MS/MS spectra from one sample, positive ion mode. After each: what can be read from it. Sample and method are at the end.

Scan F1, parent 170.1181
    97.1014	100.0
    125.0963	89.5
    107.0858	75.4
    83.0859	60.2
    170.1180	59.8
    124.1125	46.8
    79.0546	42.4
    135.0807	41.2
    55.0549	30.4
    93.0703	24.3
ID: Composition C9H16NO2+; not identified further. Estimated probability 1.00. tR 114 s.
Assigned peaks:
- m/z 55.0549 C4H7+
- m/z 79.0546 C6H7+
- m/z 83.0859 C6H11+
- m/z 93.0703 C7H9+
- m/z 97.1014 C7H13+
- m/z 107.0858 C8H11+
- m/z 124.1125 C8H14N+
- m/z 125.0963 C8H13O+
- m/z 135.0807 C9H11O+
- m/z 170.1180 precursor
Chance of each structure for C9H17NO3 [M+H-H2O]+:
- 9-amino-9-oxononanoic acid, NC(=O)CCCCCCCC(=O)O 10%
- not listed 90%

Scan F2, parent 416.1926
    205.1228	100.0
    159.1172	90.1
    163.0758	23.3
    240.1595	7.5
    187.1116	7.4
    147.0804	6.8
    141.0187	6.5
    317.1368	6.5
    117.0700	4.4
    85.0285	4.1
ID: Ion C19H30NO9+, likely [M+NH4]+ of C19H26O9; structure open. Estimated probability 0.98. tR 124 s.
Assigned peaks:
- m/z 85.0285 C4H5O2+
- m/z 117.0700 C9H9+
- m/z 141.0187 C6H5O4+
- m/z 147.0804 C10H11O+
- m/z 159.1172 C12H15+
- m/z 163.0758 C10H11O2+
- m/z 187.1116 C13H15O+
- m/z 205.1228 C13H17O2+
- m/z 240.1595 C13H22NO3+

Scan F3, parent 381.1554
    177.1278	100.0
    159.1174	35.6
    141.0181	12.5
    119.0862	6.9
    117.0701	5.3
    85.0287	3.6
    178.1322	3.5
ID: Composition C19H25O8+; not identified further. Estimated probability 0.99. tR 124 s.
Assigned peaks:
- m/z 117.0701 C9H9+
- m/z 119.0862 C9H11+
- m/z 141.0181 C6H5O4+
- m/z 159.1174 C12H15+
- m/z 177.1278 C12H17O+

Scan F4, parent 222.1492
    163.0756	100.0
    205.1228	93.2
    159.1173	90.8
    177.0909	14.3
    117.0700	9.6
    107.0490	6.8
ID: Composition C13H20NO2+; not identified further. Estimated probability 1.00. tR 144 s.
Assigned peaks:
- m/z 107.0490 C7H7O+
- m/z 117.0700 C9H9+
- m/z 159.1173 C12H15+
- m/z 163.0756 C10H11O2+
- m/z 177.0909 C11H13O2+
- m/z 205.1228 C13H17O2+

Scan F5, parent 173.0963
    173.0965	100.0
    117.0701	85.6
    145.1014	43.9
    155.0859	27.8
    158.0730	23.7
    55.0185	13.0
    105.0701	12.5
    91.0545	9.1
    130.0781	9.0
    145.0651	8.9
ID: Composition C12H13O+; not identified further. Possibly formed in the source. Estimated probability 1.00. tR 148 s.
Assigned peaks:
- m/z 55.0185 C3H3O+
- m/z 91.0545 C7H7+
- m/z 105.0701 C8H9+
- m/z 117.0701 C9H9+
- m/z 130.0781 C10H10+•
- m/z 145.0651 C10H9O+
- m/z 145.1014 C11H13+
- m/z 155.0859 C12H11+
- m/z 158.0730 C11H10O+•
- m/z 173.0965 precursor

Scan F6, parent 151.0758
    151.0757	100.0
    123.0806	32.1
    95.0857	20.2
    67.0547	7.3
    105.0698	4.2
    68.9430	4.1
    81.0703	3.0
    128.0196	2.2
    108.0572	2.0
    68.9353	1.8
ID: Composition C9H11O2+; not identified further. Estimated probability 1.00. tR 173 s.
Assigned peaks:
- m/z 67.0547 C5H7+
- m/z 81.0703 C6H9+
- m/z 95.0857 C7H11+
- m/z 105.0698 C8H9+
- m/z 123.0806 C8H11O+
- m/z 151.0757 precursor

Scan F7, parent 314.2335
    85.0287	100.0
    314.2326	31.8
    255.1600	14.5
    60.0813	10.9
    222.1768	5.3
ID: Composition C17H32NO4+; not identified further. Estimated probability 1.00. tR 174 s.
Assigned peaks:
- m/z 60.0813 C3H10N+
- m/z 85.0287 C4H5O2+
- m/z 255.1600 C14H23O4+
- m/z 314.2326 precursor

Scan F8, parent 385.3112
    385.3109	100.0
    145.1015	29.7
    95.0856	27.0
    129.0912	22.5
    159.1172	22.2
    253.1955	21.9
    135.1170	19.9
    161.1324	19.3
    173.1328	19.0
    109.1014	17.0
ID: Composition C26H41O2+; not identified further. Estimated probability 1.00. tR 179 s.
Assigned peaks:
- m/z 95.0856 C7H11+
- m/z 109.1014 C8H13+
- m/z 129.0912 C7H13O2+
- m/z 135.1170 C10H15+
- m/z 145.1015 C11H13+
- m/z 159.1172 C12H15+
- m/z 161.1324 C12H17+
- m/z 173.1328 C13H17+
- m/z 253.1955 C19H25+
- m/z 385.3109 precursor

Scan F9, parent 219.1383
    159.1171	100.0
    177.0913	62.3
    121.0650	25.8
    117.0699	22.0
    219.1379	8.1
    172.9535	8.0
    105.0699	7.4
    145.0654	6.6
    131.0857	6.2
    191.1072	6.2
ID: Composition C14H19O2+; not identified further. Estimated probability 1.00. tR 190 s.
Assigned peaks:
- m/z 105.0699 C8H9+
- m/z 117.0699 C9H9+
- m/z 121.0650 C8H9O+
- m/z 131.0857 C10H11+
- m/z 145.0654 C10H9O+
- m/z 159.1171 C12H15+
- m/z 177.0913 C11H13O2+
- m/z 191.1072 C12H15O2+
- m/z 219.1379 precursor

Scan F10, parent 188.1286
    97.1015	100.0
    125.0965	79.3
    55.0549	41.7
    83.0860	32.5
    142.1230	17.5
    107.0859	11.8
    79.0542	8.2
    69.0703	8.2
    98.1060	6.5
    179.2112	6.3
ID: Ion C9H18NO3+, likely [M+H]+ of C9H17NO3; structure open. Estimated probability 0.91. tR 364 s.
Assigned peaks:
- m/z 55.0549 C4H7+
- m/z 69.0703 C5H9+
- m/z 79.0542 C6H7+
- m/z 83.0860 C6H11+
- m/z 97.1015 C7H13+
- m/z 107.0859 C8H11+
- m/z 125.0965 C8H13O+
- m/z 142.1230 C8H16NO+

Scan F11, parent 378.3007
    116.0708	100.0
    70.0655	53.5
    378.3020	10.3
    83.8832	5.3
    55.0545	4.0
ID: Composition C23H40NO3+; not identified further. Estimated probability 0.94. tR 375 s.
Assigned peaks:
- m/z 70.0655 C4H8N+
- m/z 116.0708 C5H10NO2+
- m/z 378.3020 precursor

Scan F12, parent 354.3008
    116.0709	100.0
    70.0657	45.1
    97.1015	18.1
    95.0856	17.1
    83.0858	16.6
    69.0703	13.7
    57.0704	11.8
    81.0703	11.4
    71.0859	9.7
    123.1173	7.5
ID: Composition C21H40NO3+; not identified further. Estimated probability 1.00. tR 381 s.
Assigned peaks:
- m/z 57.0704 C4H9+
- m/z 69.0703 C5H9+
- m/z 70.0657 C4H8N+
- m/z 71.0859 C5H11+
- m/z 81.0703 C6H9+
- m/z 83.0858 C6H11+
- m/z 95.0856 C7H11+
- m/z 97.1015 C7H13+
- m/z 116.0709 C5H10NO2+
- m/z 123.1173 C9H15+

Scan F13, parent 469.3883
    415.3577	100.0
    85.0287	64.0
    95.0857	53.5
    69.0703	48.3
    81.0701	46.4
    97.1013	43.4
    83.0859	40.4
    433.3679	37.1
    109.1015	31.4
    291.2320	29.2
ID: Best ion formula, uncertain: C28H53O5+. Another ion of the same compound would help confirm this. Estimated probability 0.66. tR 384 s.
Assigned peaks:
- m/z 69.0703 C5H9+
- m/z 81.0701 C6H9+
- m/z 83.0859 C6H11+
- m/z 85.0287 C4H5O2+
- m/z 95.0857 C7H11+
- m/z 97.1013 C7H13+
- m/z 109.1015 C8H13+
- m/z 415.3577 C28H47O2+
- m/z 433.3679 C28H49O3+

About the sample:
Species: Homo sapiens
MS platform: Q Exactive
Preparation in this study: Plasma processed with Phree phospholipid removal kit (Phenomenex); Vanquish-Q Exactive, HESI positive mode; reverse phase C18 column, water-acetonitrile gradient with 0.1% formic acid.
Study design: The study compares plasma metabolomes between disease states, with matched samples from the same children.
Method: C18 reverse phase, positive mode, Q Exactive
Clinical group: other illness (unspecified)
Material: blood plasma
Extract: methanol-water 4:1
Dataset: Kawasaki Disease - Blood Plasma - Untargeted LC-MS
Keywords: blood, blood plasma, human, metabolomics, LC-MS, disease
